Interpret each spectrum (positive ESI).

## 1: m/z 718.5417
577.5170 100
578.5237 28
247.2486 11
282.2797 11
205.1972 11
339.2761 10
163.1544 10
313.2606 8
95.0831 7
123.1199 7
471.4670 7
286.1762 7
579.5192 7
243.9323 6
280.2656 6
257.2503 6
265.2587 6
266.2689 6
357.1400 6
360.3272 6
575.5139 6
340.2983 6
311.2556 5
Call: C39H77NO8P+; most likely C39H76NO8P as [M+H]+. No structure assigned. Likely class: Glycerophospholipids. RT 6.7 min.

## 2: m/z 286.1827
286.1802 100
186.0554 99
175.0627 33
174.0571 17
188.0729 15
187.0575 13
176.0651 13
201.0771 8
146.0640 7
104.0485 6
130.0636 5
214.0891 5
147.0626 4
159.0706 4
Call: C18H24NO2+; most likely C18H23NO2 as [M+H]+. No structure assigned. Likely class: Quinolines and derivatives. RT 6.8 min.
Candidates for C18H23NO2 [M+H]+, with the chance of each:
- 1-hydroxy-2-(non-1-en-1-yl)quinolin-4-one, CCCCCCCC=Cc1cc(=O)c2ccccc2n1O 0.30
- CCCCCCCC=Cc1[nH]c2ccccc2c(=O)c1O (in silico) 0.12
- something else 0.58

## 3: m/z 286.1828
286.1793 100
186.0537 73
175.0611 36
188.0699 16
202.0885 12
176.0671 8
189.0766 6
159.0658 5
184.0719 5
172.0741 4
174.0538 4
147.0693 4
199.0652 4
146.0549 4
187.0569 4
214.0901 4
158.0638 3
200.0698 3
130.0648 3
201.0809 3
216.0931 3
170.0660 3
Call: C18H24NO2+; most likely C18H23NO2 as [M+H]+. No structure assigned. Likely class: Quinolines and derivatives. RT 7.4 min.
Candidates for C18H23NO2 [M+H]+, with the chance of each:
- 1-hydroxy-2-(non-1-en-1-yl)quinolin-4-one, CCCCCCCC=Cc1cc(=O)c2ccccc2n1O 0.30
- CCCCCCCC=Cc1[nH]c2ccccc2c(=O)c1O (in silico) 0.12
- something else 0.58

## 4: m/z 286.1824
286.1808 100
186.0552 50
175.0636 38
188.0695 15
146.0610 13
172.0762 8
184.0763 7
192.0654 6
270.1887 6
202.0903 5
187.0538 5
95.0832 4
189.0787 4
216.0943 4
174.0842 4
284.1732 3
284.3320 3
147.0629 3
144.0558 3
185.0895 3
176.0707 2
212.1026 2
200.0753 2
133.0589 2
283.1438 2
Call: C18H24NO2+; most likely C18H23NO2 as [M+H]+. No structure assigned. Likely class: Quinolines and derivatives. RT 8.2 min.
Candidates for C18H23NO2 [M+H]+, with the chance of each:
- 1-hydroxy-2-(non-1-en-1-yl)quinolin-4-one, CCCCCCCC=Cc1cc(=O)c2ccccc2n1O 0.30
- CCCCCCCC=Cc1[nH]c2ccccc2c(=O)c1O (in silico) 0.12
- something else 0.58

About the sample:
Species: Pseudomonas aeruginosa
Mass spectrometer: microTOF LC
Preparation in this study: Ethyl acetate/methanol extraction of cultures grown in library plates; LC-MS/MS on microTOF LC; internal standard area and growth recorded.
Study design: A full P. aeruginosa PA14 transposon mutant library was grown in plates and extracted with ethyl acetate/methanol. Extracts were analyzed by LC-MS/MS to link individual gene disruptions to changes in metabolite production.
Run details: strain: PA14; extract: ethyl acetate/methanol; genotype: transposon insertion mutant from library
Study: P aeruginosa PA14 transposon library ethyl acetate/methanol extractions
